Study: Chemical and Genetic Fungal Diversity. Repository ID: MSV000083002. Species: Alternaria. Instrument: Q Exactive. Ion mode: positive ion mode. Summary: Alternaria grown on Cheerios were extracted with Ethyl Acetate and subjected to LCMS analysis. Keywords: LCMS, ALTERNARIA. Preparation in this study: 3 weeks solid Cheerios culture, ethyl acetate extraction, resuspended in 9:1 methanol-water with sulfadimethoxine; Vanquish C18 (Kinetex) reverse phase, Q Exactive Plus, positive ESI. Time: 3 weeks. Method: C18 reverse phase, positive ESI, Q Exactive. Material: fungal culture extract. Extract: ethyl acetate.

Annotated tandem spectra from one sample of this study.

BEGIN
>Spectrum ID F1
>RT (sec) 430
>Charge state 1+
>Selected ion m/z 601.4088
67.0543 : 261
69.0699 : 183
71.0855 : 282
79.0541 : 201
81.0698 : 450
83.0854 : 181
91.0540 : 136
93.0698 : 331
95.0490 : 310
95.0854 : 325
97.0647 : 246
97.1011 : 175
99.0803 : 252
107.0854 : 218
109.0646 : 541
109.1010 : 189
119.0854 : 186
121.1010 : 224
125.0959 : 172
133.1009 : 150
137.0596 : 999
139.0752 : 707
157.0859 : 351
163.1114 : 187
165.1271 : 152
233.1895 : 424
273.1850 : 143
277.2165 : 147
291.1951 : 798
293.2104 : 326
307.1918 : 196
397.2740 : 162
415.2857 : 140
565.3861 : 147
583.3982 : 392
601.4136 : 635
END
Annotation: Not annotated.

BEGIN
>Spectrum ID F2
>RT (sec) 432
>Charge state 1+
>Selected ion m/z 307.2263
55.0545 : 93 <C4H7+>
67.0543 : 187 <C5H7+>
69.0698 : 95 <C5H9+>
79.0541 : 138 <C6H7+>
81.0334 : 183 <C5H5O+>
81.0698 : 344 <C6H9+>
83.0490 : 76 <C5H7O+>
83.0854 : 185 <C6H11+>
91.0541 : 89 <C7H7+>
93.0698 : 147 <C7H9+>
95.0490 : 235 <C6H7O+>
95.0854 : 216 <C7H11+>
97.0646 : 92 <C6H9O+>
97.1010 : 58 <C7H13+>
105.0697 : 111 <C8H9+>
107.0854 : 137 <C8H11+>
109.0646 : 606 <C7H9O+>
109.1010 : 109 <C8H13+>
119.0853 : 118 <C9H11+>
121.0646 : 67 <C8H9O+>
121.1009 : 61
123.1166 : 53 <C9H15+>
131.0854 : 53 <C10H11+>
133.1010 : 75
137.0595 : 999 <C8H9O2+>
138.0630 : 53
145.1008 : 51 <C11H13+>
147.1165 : 100 <C11H15+>
151.1117 : 58 <C10H15O+>
159.0803 : 56 <C11H11O+>
161.0959 : 71 <C11H13O+>
165.1271 : 528 <C11H17O+>
271.1690 : 74
275.2003 : 211 <C18H27O2+>
289.1794 : 196
307.2269 : 573 <C19H31O3+ (precursor)>
END
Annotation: Ion formula C19H31O3+; adduct and structure open. (p = 1.00)

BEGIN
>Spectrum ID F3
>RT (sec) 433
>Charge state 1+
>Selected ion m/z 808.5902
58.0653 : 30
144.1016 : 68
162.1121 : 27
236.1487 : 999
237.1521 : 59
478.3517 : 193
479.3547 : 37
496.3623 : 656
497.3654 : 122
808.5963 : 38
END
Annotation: Unassigned.

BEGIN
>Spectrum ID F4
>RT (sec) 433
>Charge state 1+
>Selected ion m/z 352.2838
67.0543 : 61 <C5H7+>
69.0698 : 27 <C5H9+>
72.0443 : 106
81.0698 : 101 <C6H9+>
83.0854 : 25 <C6H11+>
90.0548 : 999 <C3H8NO2+>
93.0697 : 28 <C7H9+>
95.0854 : 98 <C7H11+>
107.0854 : 23 <C8H11+>
109.1010 : 59 <C8H13+>
121.1010 : 31
123.1166 : 32 <C9H15+>
133.1010 : 26
161.1321 : 23 <C12H17+>
245.2260 : 31 <C18H29+>
263.2365 : 31 <C18H31O+>
292.2629 : 52 <C19H34NO+>
317.2454 : 21
334.2733 : 114
352.2842 : 89 <C21H38NO3+ (precursor)>
END
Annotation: C21H37NO3, seen as [M+H]+: FA 18:2 amide of alanine.

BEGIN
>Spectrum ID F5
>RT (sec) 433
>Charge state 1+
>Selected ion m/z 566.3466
55.0546 : 17 <C4H7+>
67.0543 : 39 <C5H7+>
69.0699 : 28 <C5H9+>
79.0542 : 17 <C6H7+>
81.0698 : 51 <C6H9+>
83.0853 : 18 <C6H11+>
93.0697 : 24 <C7H9+>
95.0854 : 31 <C7H11+>
105.0698 : 20 <C8H9+>
107.0854 : 21 <C8H11+>
109.0646 : 36 <C7H9O+>
109.1011 : 17 <C8H13+>
119.0854 : 17 <C9H11+>
121.1010 : 20
137.0596 : 45 <C8H9O2+>
165.1271 : 24 <C11H17O+>
201.1635 : 41 <C15H21+>
205.0858 : 18 <C12H13O3+>
215.0698 : 83 <C13H11O3+>
257.0805 : 103 <C15H13O4+>
275.0916 : 20 <C15H15O5+>
293.2106 : 50 <C18H29O3+>
309.1719 : 23
310.1788 : 18 <C20H24NO2+>
388.2629 : 86 <C27H34NO+>
416.2578 : 68 <C28H34NO2+>
434.2683 : 137 <C28H36NO3+>
435.2709 : 21
452.2780 : 79 <C28H38NO4+>
502.3301 : 29 <C33H44NO3+>
512.3144 : 52 <C34H42NO3+>
530.3256 : 236 <C34H44NO4+>
531.3271 : 50
548.3363 : 252 <C34H46NO5+>
549.3364 : 45
566.3460 : 999 <C34H48NO6+ (precursor)>
END
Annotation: Precursor ion composition C34H48NO6+; no structure assigned.

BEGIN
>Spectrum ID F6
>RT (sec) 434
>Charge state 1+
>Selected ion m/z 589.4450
55.0545 : 129 <C4H7+>
67.0542 : 300 <C5H7+>
69.0698 : 177 <C5H9+>
71.0855 : 249 <C5H11+>
79.0541 : 155 <C6H7+>
81.0698 : 369 <C6H9+>
83.0854 : 202 <C6H11+>
91.0540 : 120 <C7H7+>
93.0697 : 258 <C7H9+>
95.0854 : 304 <C7H11+>
97.1010 : 258 <C7H13+>
99.0803 : 231 <C6H11O+>
105.0697 : 146 <C8H9+>
107.0854 : 235 <C8H11+>
109.1010 : 259 <C8H13+>
119.0853 : 157 <C9H11+>
121.1010 : 176
125.0959 : 300 <C8H13O+>
133.1010 : 185
135.1166 : 161 <C10H15+>
139.1116 : 93 <C9H15O+>
147.1165 : 164 <C11H15+>
149.1322 : 133 <C11H17+>
151.1115 : 293 <C10H15O+>
161.1322 : 190 <C12H17+>
163.1114 : 124 <C11H15O+>
165.1271 : 116 <C11H17O+>
179.1427 : 116 <C12H19O+>
189.1119 : 290 <C9H17O4+>
259.2052 : 125 <C18H27O+>
277.2156 : 999 <C18H29O2+>
278.2191 : 103
293.2106 : 248 <C18H29O3+>
295.2262 : 294 <C18H31O3+>
571.4369 : 102
589.4407 : 110 <C36H61O6+ (precursor)>
END
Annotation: Ion formula C36H61O6+; adduct and structure open. (p = 0.99)

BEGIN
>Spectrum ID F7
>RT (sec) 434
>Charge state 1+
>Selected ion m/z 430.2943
69.0698 : 57 <C5H9+>
81.0698 : 50 <C6H9+>
85.0647 : 46
95.0853 : 67 <C7H11+>
105.0697 : 49 <C8H9+>
107.0854 : 45 <C8H11+>
109.1011 : 50 <C8H13+>
119.0853 : 56 <C9H11+>
145.1010 : 46 <C11H13+>
151.1114 : 118
161.1321 : 230 <C12H17+>
163.1478 : 73 <C12H19+>
170.1172 : 301 <C9H16NO2+>
172.1331 : 47
182.1172 : 266 <C10H16NO2+>
196.0962 : 71 <C10H14NO3+>
196.1329 : 57 <C11H18NO2+>
213.1635 : 63 <C16H21+>
214.1069 : 999 <C10H16NO4+>
215.1104 : 65
225.1635 : 60 <C17H21+>
242.1171 : 57
253.1946 : 47
271.2052 : 546
278.1381 : 119
293.2104 : 69
316.2262 : 69 <C20H30NO2+>
340.2260 : 110 <C22H30NO2+>
355.2627 : 48
358.2368 : 128 <C22H32NO3+>
384.2889 : 48 <C25H38NO2+>
388.2840 : 52 <C24H38NO3+>
394.2746 : 181 <C26H36NO2+>
412.2840 : 851 <C26H38NO3+>
413.2977 : 244
430.2951 : 149 <C26H40NO4+ (precursor)>
END
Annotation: C26H39NO4, [M+H]+: CCC(C)c1c(O)c(C(=O)C2C3C(C)CC(C)CC3C=CC2C2(C)OC2C)c(O)n1C or an isomer (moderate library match).

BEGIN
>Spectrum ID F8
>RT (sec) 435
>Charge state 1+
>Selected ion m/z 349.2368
57.0701 : 91 <C4H9+>
67.0543 : 108 <C5H7+>
69.0699 : 223 <C5H9+>
81.0698 : 359 <C6H9+>
83.0854 : 133 <C6H11+>
85.0647 : 136 <C5H9O+>
93.0697 : 114 <C7H9+>
95.0490 : 182 <C6H7O+>
95.0854 : 285 <C7H11+>
99.0803 : 99 <C6H11O+>
105.0697 : 103 <C8H9+>
107.0854 : 173 <C8H11+>
109.1010 : 359 <C8H13+>
119.0853 : 158 <C9H11+>
121.1010 : 142
123.0439 : 245 <C7H7O2+>
133.1009 : 125
135.1166 : 141 <C10H15+>
141.0543 : 174 <C7H9O3+>
143.0851 : 81 <C11H11+>
145.1008 : 88 <C11H13+>
147.1169 : 98 <C11H15+>
159.0799 : 252 <C11H11O+>
159.1163 : 89 <C12H15+>
161.0960 : 97 <C11H13O+>
185.0957 : 113 <C13H13O+>
203.1066 : 83 <C13H15O2+>
209.1895 : 126 <C14H25O+>
221.1167 : 258 <C13H17O3+>
251.1630 : 82 <C15H23O3+>
295.2042 : 106 <C21H27O+>
299.1996 : 157 <C20H27O2+>
313.2151 : 253 <C21H29O2+>
317.2099 : 132 <C20H29O3+>
331.2263 : 381 <C21H31O3+>
349.2361 : 999 <C21H33O4+ (precursor)>
END
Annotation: Ion formula C21H33O4+; adduct and structure open. (p = 1.00)

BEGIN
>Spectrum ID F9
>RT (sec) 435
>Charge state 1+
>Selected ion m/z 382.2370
74.0599 : 48 <C3H8NO+>
81.0697 : 130 <C6H9+>
93.0697 : 35 <C7H9+>
95.0854 : 41 <C7H11+>
98.0234 : 117 <C4H4NO2+>
100.0391 : 47 <C4H6NO2+>
119.0853 : 37 <C9H11+>
144.0653 : 34 <C6H10NO3+>
145.1010 : 54 <C11H13+>
152.0703 : 35 <C8H10NO2+>
157.1007 : 41 <C12H13+>
171.1164 : 37 <C13H15+>
173.1321 : 34 <C13H17+>
183.1165 : 44 <C14H15+>
197.1321 : 58 <C15H17+>
199.1478 : 103 <C15H19+>
211.1476 : 65 <C16H19+>
213.1631 : 50 <C16H21+>
227.1428 : 57 <C16H19O+>
239.1789 : 182 <C18H23+>
240.1869 : 58 <C18H24+•>
241.1943 : 57 <C18H25+>
258.1481 : 74 <C16H20NO2+>
270.1483 : 111 <C17H20NO2+>
279.1736 : 70 <C20H23O+>
281.1893 : 86 <C20H25O+>
282.1482 : 53 <C18H20NO2+>
288.1587 : 65 <C17H22NO3+>
296.1638 : 115 <C19H22NO2+>
302.1743 : 136 <C18H24NO3+>
307.1686 : 59 <C21H23O2+>
314.1743 : 222 <C19H24NO3+>
338.2106 : 160 <C22H28NO2+>
340.1897 : 104 <C21H26NO3+>
364.2263 : 36 <C24H30NO2+>
382.2365 : 999 <C24H32NO3+ (precursor)>
END
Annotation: Ion formula C24H32NO3+; adduct and structure open. (p = 1.00).
Structure candidates for C24H33NO4 [M+H-H2O]+, most likely first: Altersetin, CC=CC=CC1C=CC2CC(C)CCC2C1(C)C(O)=C1C(=O)NC(C(C)O)C1=O 0.30 | something else 0.70

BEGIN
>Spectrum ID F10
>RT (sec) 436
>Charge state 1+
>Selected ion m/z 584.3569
67.0542 : 128 <C5H7+>
69.0699 : 166 <C5H9+>
81.0697 : 230 <C6H9+>
83.0854 : 100 <C6H11+>
93.0697 : 150 <C7H9+>
95.0490 : 107 <C6H7O+>
95.0853 : 171 <C7H11+>
107.0853 : 172 <C8H11+>
109.0646 : 216 <C7H9O+>
109.1010 : 115 <C8H13+>
121.1009 : 105
134.0445 : 188 <C4H8NO4+>
137.0595 : 380 <C8H9O2+>
150.0548 : 133 <C8H8NO2+>
165.1271 : 116 <C11H17O+>
175.1114 : 111 <C12H15O+>
268.1691 : 999 <C18H22NO+>
286.1794 : 241 <C18H24NO2+>
291.1945 : 242 <C18H27O3+>
292.1537 : 144 <C16H22NO4+>
293.2105 : 519 <C18H29O3+>
377.3195 : 101 <C28H41+>
410.1948 : 223 <C24H28NO5+>
414.2628 : 122 <C25H36NO4+>
428.2057 : 196 <C24H30NO6+>
432.2890 : 322 <C29H38NO2+>
446.2158 : 199 <C24H32NO7+>
450.3000 : 139 <C29H40NO3+>
468.3099 : 177 <C29H42NO4+>
512.3148 : 115 <C34H42NO3+>
530.3254 : 439 <C34H44NO4+>
531.3286 : 90
548.3358 : 382 <C34H46NO5+>
566.3450 : 817 <C34H48NO6+>
567.3458 : 158
584.3544 : 788 <C34H50NO7+ (precursor)>
END
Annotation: Tentative composition C34H50NO7+. (p = 0.77)

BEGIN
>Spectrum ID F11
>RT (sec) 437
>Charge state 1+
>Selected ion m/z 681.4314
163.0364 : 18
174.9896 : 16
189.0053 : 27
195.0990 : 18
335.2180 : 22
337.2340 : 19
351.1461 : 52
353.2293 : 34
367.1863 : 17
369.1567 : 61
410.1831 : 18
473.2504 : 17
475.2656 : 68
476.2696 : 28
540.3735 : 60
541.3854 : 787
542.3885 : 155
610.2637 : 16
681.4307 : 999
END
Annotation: Unknown.

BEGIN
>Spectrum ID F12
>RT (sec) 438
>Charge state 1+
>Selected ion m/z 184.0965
55.0544 : 20 <C4H7+>
67.0542 : 53 <C5H7+>
72.0807 : 33 <C4H10N+>
79.0540 : 31 <C6H7+>
81.0697 : 153 <C6H9+>
83.0490 : 31 <C5H7O+>
93.0697 : 51 <C7H9+>
95.0853 : 30 <C7H11+>
97.0647 : 46 <C6H9O+>
97.1010 : 24 <C7H13+>
100.0755 : 31 <C5H10NO+>
111.0439 : 25 <C6H7O2+>
111.0800 : 23 <C7H11O+>
121.0647 : 29 <C8H9O+>
121.1010 : 139
123.0438 : 30 <C7H7O2+>
123.0802 : 20 <C8H11O+>
123.1165 : 70
124.0753 : 20 <C7H10NO+>
125.0595 : 280 <C7H9O2+>
125.0957 : 33 <C8H13O+>
138.0911 : 20 <C8H12NO+>
139.0751 : 337 <C8H11O2+>
139.1112 : 28
140.0787 : 21
141.0543 : 35 <C7H9O3+>
142.0495 : 68 <C6H8NO3+>
142.0860 : 54 <C7H12NO2+>
149.0957 : 36
157.0856 : 48 <C8H13O3+>
165.0906 : 35
166.0854 : 90 <C9H12NO2+>
166.1221 : 32
167.0700 : 206 <C9H11O3+>
167.1062 : 100
184.0964 : 999 <C9H14NO3+ (precursor)>
END
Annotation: C9H14NO3+; most likely C9H13NO3 as [M+H]+. No structure assigned. (p = 0.92).
Structure candidates for C9H13NO3 [M+H]+, most likely first: 3-Aipta, CC(=O)C1=C(O)C(C(C)C)NC1=O 0.20 | something else 0.80

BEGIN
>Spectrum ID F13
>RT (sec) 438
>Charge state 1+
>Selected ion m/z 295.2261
55.0545 : 136 <C4H7+>
67.0542 : 375 <C5H7+>
69.0698 : 172 <C5H9+>
71.0855 : 407 <C5H11+>
79.0541 : 201 <C6H7+>
81.0697 : 344 <C6H9+>
83.0490 : 81 <C5H7O+>
83.0854 : 192 <C6H11+>
91.0540 : 131 <C7H7+>
93.0697 : 310 <C7H9+>
95.0490 : 144 <C6H7O+>
95.0853 : 251 <C7H11+>
97.1010 : 268 <C7H13+>
99.0803 : 400 <C6H11O+>
105.0697 : 134 <C8H9+>
107.0853 : 297 <C8H11+>
109.1010 : 216 <C8H13+>
119.0853 : 125 <C9H11+>
121.1010 : 193
125.0959 : 284 <C8H13O+>
133.1009 : 194
135.1166 : 225 <C10H15+>
147.1166 : 136 <C11H15+>
149.1323 : 141 <C11H17+>
151.1114 : 460 <C10H15O+>
161.1321 : 218 <C12H17+>
163.1113 : 116 <C11H15O+>
165.1271 : 90 <C11H17O+>
179.1427 : 260 <C12H19O+>
189.1119 : 213
231.2099 : 77 <C17H27+>
241.1945 : 85 <C18H25+>
259.2052 : 126 <C18H27O+>
277.2156 : 999 <C18H29O2+>
278.2191 : 130
295.2268 : 231 <C18H31O3+ (precursor)>
END
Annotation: Ion formula C18H31O3+; adduct and structure open. (p = 1.00)

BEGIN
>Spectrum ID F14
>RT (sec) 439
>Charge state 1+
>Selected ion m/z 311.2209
55.0545 : 73 <C4H7+>
57.0701 : 58 <C4H9+>
67.0542 : 146 <C5H7+>
69.0698 : 89 <C5H9+>
71.0854 : 175 <C5H11+>
79.0541 : 92 <C6H7+>
81.0334 : 61 <C5H5O+>
81.0697 : 286 <C6H9+>
83.0854 : 131 <C6H11+>
91.0541 : 57 <C7H7+>
93.0697 : 127 <C7H9+>
95.0490 : 98 <C6H7O+>
95.0853 : 338 <C7H11+>
97.1011 : 72 <C7H13+>
99.0803 : 179 <C6H11O+>
105.0697 : 65 <C8H9+>
107.0853 : 122 <C8H11+>
109.0646 : 224 <C7H9O+>
109.1010 : 143 <C8H13+>
119.0854 : 74 <C9H11+>
121.1009 : 90
123.1165 : 67 <C9H15+>
125.0959 : 135 <C8H13O+>
133.1008 : 71
135.1165 : 75 <C10H15+>
137.0595 : 331 <C8H9O2+>
139.1115 : 81 <C9H15O+>
147.1166 : 69 <C11H15+>
151.1115 : 66 <C10H15O+>
165.1271 : 218 <C11H17O+>
195.1741 : 247 <C13H23O+>
265.2161 : 106 <C17H29O2+>
275.2000 : 269 <C18H27O2+>
293.2108 : 999 <C18H29O3+>
293.2447 : 61
294.2141 : 104
END
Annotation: Ion formula C18H31O4+; adduct and structure open. (p = 1.00)

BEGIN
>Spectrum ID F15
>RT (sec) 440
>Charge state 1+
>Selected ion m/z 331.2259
69.0699 : 84 <C5H9+>
81.0697 : 199 <C6H9+>
84.0442 : 156
93.0698 : 102 <C7H9+>
95.0490 : 221 <C6H7O+>
95.0854 : 168 <C7H11+>
102.0548 : 186
105.0697 : 87 <C8H9+>
107.0854 : 244 <C8H11+>
109.1010 : 425 <C8H13+>
121.1010 : 186
123.0437 : 210 <C7H7O2+>
133.1009 : 158
135.1166 : 231 <C10H15+>
141.0544 : 240 <C7H9O3+>
144.0652 : 150
145.1008 : 83 <C11H13+>
147.1165 : 213 <C11H15+>
149.1321 : 114 <C11H17+>
152.0339 : 491
161.1322 : 161 <C12H17+>
163.1477 : 999 <C12H19+>
170.0444 : 209
188.0550 : 866
189.1271 : 164 <C13H17O+>
189.1634 : 190 <C14H21+>
191.1790 : 220 <C14H23+>
203.1788 : 85 <C15H23+>
221.1160 : 84 <C13H17O3+>
231.1375 : 89 <C15H19O2+>
288.1590 : 98
295.2048 : 234 <C21H27O+>
304.1899 : 611
313.2154 : 362 <C21H29O2+>
314.1743 : 215
331.2260 : 378 <C21H31O3+ (precursor)>
END
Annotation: Ion formula C21H31O3+; adduct and structure open. (p = 0.97)

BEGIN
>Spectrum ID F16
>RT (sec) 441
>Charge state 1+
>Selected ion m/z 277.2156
55.0544 : 70 <C4H7+>
67.0542 : 179 <C5H7+>
69.0698 : 121 <C5H9+>
71.0854 : 91 <C5H11+>
79.0541 : 190 <C6H7+>
81.0333 : 46 <C5H5O+>
81.0697 : 235 <C6H9+>
83.0853 : 84 <C6H11+>
91.0540 : 76 <C7H7+>
93.0697 : 400 <C7H9+>
95.0489 : 67 <C6H7O+>
95.0853 : 182 <C7H11+>
97.1009 : 46 <C7H13+>
99.0802 : 82 <C6H11O+>
105.0697 : 104 <C8H9+>
107.0853 : 286 <C8H11+>
109.1010 : 118 <C8H13+>
119.0853 : 90 <C9H11+>
121.1009 : 235
133.1009 : 111
135.1165 : 280 <C10H15+>
145.1008 : 48 <C11H13+>
147.1165 : 123 <C11H15+>
149.1322 : 167 <C11H17+>
151.1114 : 118 <C10H15O+>
161.1321 : 112 <C12H17+>
163.1113 : 65 <C11H15O+>
163.1477 : 69 <C12H19+>
171.1163 : 46
175.1478 : 50 <C13H19+>
179.1427 : 73 <C12H19O+>
221.1528 : 47 <C14H21O2+>
235.1689 : 63 <C15H23O2+>
241.1945 : 50 <C18H25+>
259.2051 : 85 <C18H27O+>
277.2157 : 999 <C18H29O2+ (precursor)>
END
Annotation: Ion formula C18H29O2+; adduct and structure open. (p = 1.00)

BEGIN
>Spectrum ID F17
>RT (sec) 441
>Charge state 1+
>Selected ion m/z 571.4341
55.0544 : 198 <C4H7+>
67.0542 : 494 <C5H7+>
69.0698 : 422 <C5H9+>
71.0855 : 193
79.0541 : 288 <C6H7+>
81.0697 : 718 <C6H9+>
83.0853 : 227
91.0540 : 250 <C7H7+>
93.0697 : 505 <C7H9+>
95.0853 : 731 <C7H11+>
97.1010 : 246
105.0697 : 396 <C8H9+>
107.0854 : 408 <C8H11+>
109.1010 : 398 <C8H13+>
119.0853 : 511 <C9H11+>
121.1010 : 531
125.0958 : 176 <C8H13O+>
131.0853 : 335 <C10H11+>
133.1009 : 541
135.1166 : 322 <C10H15+>
139.1115 : 250 <C9H15O+>
145.1009 : 371 <C11H13+>
147.1165 : 551 <C11H15+>
149.1322 : 216 <C11H17+>
157.1007 : 171 <C12H13+>
159.1165 : 372 <C12H15+>
161.1322 : 389 <C12H17+>
171.1164 : 172 <C13H15+>
173.1319 : 302 <C13H17+>
175.1478 : 180 <C13H19+>
241.1945 : 270 <C18H25+>
259.2051 : 826
275.2002 : 191
277.2159 : 439
553.4260 : 422
571.4371 : 999 <C36H59O5+ (precursor)>
END
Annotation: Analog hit: alisol A 24-acetate | CC(=O)OC(C(O)CC(C)C1=C2CC(O)C3C4(C)CCC(=O)C(C)(C)C4CCC3(C)C2(C)CC1)C(C)(C)O | [M+H-H2O]+ | delta +56.0626 | +C4H8. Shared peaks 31, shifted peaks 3. Ion formula C36H59O5+. The scaffold is a hypothesis.

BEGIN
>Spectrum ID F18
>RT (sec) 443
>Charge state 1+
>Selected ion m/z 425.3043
55.0544 : 100 <C4H7+>
57.0701 : 201 <C4H9+>
69.0698 : 999 <C5H9+>
71.0491 : 162 <C4H7O+>
71.0855 : 86 <C5H11+>
81.0698 : 189 <C6H9+>
83.0854 : 386 <C6H11+>
93.0697 : 127 <C7H9+>
95.0854 : 226 <C7H11+>
107.0853 : 170 <C8H11+>
109.1010 : 145 <C8H13+>
111.0802 : 88 <C7H11O+>
121.1009 : 108
123.1165 : 121 <C9H15+>
125.1322 : 114 <C9H17+>
157.1008 : 140 <C12H13+>
161.1320 : 94 <C12H17+>
163.1478 : 84 <C12H19+>
173.0957 : 92 <C12H13O+>
181.1007 : 117 <C14H13+>
195.1164 : 114 <C15H15+>
199.1114 : 212 <C14H15O+>
209.1320 : 133 <C16H17+>
227.1424 : 170 <C16H19O+>
237.1269 : 124 <C17H17O+>
239.1430 : 88 <C17H19O+>
263.1431 : 165
265.1581 : 157 <C19H21O+>
281.1533 : 152 <C19H21O2+>
283.1685 : 147 <C19H23O2+>
319.2050 : 90
347.2721 : 161 <C26H35+>
389.2832 : 270 <C28H37O+>
407.2939 : 390 <C28H39O2+>
408.2957 : 115
425.3050 : 653 <C28H41O3+ (precursor)>
END
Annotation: Ion formula C28H41O3+; adduct and structure open. (p = 1.00)
